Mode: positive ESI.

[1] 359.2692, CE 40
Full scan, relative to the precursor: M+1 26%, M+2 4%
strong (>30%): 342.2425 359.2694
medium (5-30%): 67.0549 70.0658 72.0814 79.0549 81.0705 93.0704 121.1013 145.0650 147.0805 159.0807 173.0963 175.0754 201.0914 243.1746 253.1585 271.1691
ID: Best ion formula, uncertain: C22H35N2O2+. Estimated probability 0.76. RT 5.8 min.
Assigned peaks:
- 359.2694 C22H35N2O2+ (precursor)
- 342.2425 C22H32NO2+ (loss of NH3)
- 271.1691 C18H23O2+ (loss of C4H12N2)
- 243.1746 C17H23O+ (loss of C5H12N2O)
- 201.0914 C13H13O2+ (loss of C9H22N2)
- 175.0754 C11H11O2+ (loss of C11H24N2)
- 173.0963 C12H13O+ (loss of C10H22N2O)
- 159.0807 C11H11O+
- 147.0805 C10H11O+
- 145.0650 C10H9O+
- 121.1013 C9H13+
- 93.0704 C7H9+
- 81.0705 C6H9+
- 79.0549 C6H7+
- 72.0814 C4H10N+
- 70.0658 C4H8N+
- 67.0549 C5H7+

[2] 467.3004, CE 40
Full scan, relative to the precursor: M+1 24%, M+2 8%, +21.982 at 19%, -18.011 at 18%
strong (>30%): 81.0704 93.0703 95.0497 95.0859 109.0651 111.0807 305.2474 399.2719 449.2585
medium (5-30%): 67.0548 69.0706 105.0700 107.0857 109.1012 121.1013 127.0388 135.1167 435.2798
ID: The ion is C26H43O7+. Another ion of the same compound would help confirm this. Estimated probability 0.94. RT 5.9 min.
Assigned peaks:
- 305.2474 C20H33O2+ (loss of C6H10O5)
- 135.1167 C10H15+
- 127.0388 C6H7O3+
- 121.1013 C9H13+
- 111.0807 C7H11O+
- 109.1012 C8H13+
- 109.0651 C7H9O+
- 107.0857 C8H11+
- 105.0700 C8H9+
- 95.0859 C7H11+
- 95.0497 C6H7O+
- 93.0703 C7H9+
- 81.0704 C6H9+
- 69.0706 C5H9+
- 67.0548 C5H7+

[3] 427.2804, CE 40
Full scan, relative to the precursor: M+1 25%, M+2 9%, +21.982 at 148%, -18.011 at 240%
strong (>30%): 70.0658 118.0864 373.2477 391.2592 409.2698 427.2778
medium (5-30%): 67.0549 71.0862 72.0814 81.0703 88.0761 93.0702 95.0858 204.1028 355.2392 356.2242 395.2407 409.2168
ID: Best ion formula, uncertain: C22H39N2O6+. Estimated probability 0.50. RT 5.8 min.
Assigned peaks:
- 427.2778 C22H39N2O6+ (precursor)
- 409.2698 C22H37N2O5+ (loss of H2O)
- 391.2592 C22H35N2O4+ (loss of 2 H2O)
- 356.2242 C22H30NO3+ (loss of H9NO3)
- 355.2392 C22H31N2O2+ (loss of H8O4)
- 204.1028 C12H14NO2+
- 118.0864 C5H12NO2+
- 95.0858 C7H11+
- 93.0702 C7H9+
- 88.0761 C4H10NO+
- 81.0703 C6H9+
- 72.0814 C4H10N+
- 71.0862 C5H11+
- 70.0658 C4H8N+
- 67.0549 C5H7+

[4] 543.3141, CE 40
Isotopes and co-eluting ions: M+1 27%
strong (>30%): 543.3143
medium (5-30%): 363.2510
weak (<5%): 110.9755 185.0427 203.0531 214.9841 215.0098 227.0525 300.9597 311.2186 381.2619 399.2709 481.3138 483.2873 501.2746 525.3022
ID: C26H48NaO10+; most likely C26H48O10 as [M+Na]+. No structure assigned. Estimated probability 0.94. RT 5.9 min.
Assigned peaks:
- 543.3143 C26H48NaO10+ (precursor)
- 481.3138 C25H46NaO7+ (loss of CH2O3)
- 381.2619 C20H38NaO5+ (loss of C6H10O5)
- 363.2510 C20H36NaO4+ (loss of C6H12O6)
- 227.0525 C8H12NaO6+
- 203.0531 C6H12NaO6+
- 185.0427 C6H10NaO5+

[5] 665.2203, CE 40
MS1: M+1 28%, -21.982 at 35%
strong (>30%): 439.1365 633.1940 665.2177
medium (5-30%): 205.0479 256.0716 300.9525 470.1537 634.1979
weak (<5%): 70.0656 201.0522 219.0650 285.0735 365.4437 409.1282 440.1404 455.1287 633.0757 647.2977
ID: C33H38NaO13+; most likely C33H38O13 as [M+Na]+. No structure assigned. Estimated probability 0.94. RT 5.9 min.
Assigned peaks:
- 665.2177 C33H38NaO13+ (precursor)
- 633.1940 C32H34NaO12+ (loss of CH4O)
- 439.1365 C22H24NaO8+
- 285.0735 C14H14NaO5+
- 219.0650 C12H11O4+
- 205.0479 C9H10NaO4+
- 201.0522 C10H10NaO3+

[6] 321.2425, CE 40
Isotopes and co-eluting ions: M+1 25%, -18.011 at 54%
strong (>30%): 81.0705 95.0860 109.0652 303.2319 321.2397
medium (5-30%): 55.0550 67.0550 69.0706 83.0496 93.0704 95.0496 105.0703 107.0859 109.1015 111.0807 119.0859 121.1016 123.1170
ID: C20H33O3+; most likely C20H32O3 as [M+H]+. No structure assigned. Estimated probability 0.83. RT 5.9 min.
Assigned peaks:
- 321.2397 C20H33O3+ (precursor)
- 303.2319 C20H31O2+ (loss of H2O)
- 123.1170 C9H15+ (loss of C11H18O3)
- 121.1016 C9H13+
- 119.0859 C9H11+
- 111.0807 C7H11O+
- 109.1015 C8H13+
- 109.0652 C7H9O+
- 107.0859 C8H11+
- 105.0703 C8H9+
- 95.0860 C7H11+
- 95.0496 C6H7O+
- 93.0704 C7H9+
- 83.0496 C5H7O+
- 81.0705 C6H9+
- 69.0706 C5H9+
- 67.0550 C5H7+
- 55.0550 C4H7+

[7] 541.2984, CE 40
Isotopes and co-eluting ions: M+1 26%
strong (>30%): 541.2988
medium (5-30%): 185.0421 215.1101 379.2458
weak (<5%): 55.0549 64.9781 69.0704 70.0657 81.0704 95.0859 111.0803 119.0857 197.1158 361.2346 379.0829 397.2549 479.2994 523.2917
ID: C26H46NaO10+; most likely C26H46O10 as [M+Na]+. No structure assigned. Estimated probability 0.92. RT 5.8 min.
Assigned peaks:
- 541.2988 C26H46NaO10+ (precursor)
- 479.2994 C25H44NaO7+ (loss of CH2O3)
- 379.2458 C20H36NaO5+ (loss of C6H10O5)
- 361.2346 C20H34NaO4+ (loss of C6H12O6)
- 197.1158 C9H18NaO3+
- 185.0421 C6H10NaO5+
- 95.0859 C7H11+
- 81.0704 C6H9+

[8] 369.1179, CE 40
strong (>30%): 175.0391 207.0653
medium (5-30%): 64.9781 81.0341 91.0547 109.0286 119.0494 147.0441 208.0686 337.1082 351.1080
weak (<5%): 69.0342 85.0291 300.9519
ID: The ion is C17H21O9+. Class: Cinnamic acids and derivatives. Estimated probability 1.00. RT 5.9 min.
Assigned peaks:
- 351.1080 C17H19O8+ (loss of H2O)
- 207.0653 C11H11O4+ (loss of C6H10O5)
- 175.0391 C10H7O3+ (loss of C7H14O6)
- 147.0441 C9H7O2+
- 119.0494 C8H7O+
- 109.0286 C6H5O2+
- 91.0547 C7H7+
- 85.0291 C4H5O2+
- 81.0341 C5H5O+
- 69.0342 C4H5O+

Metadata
Organism or sample type: Triticum aestivum
Instrument: Thermo Q Exactive HF-X Orbitrap
Method: positive polarity, C18
Strain: Zhoumai 22
Extract: 80% methanol
Material: grain
This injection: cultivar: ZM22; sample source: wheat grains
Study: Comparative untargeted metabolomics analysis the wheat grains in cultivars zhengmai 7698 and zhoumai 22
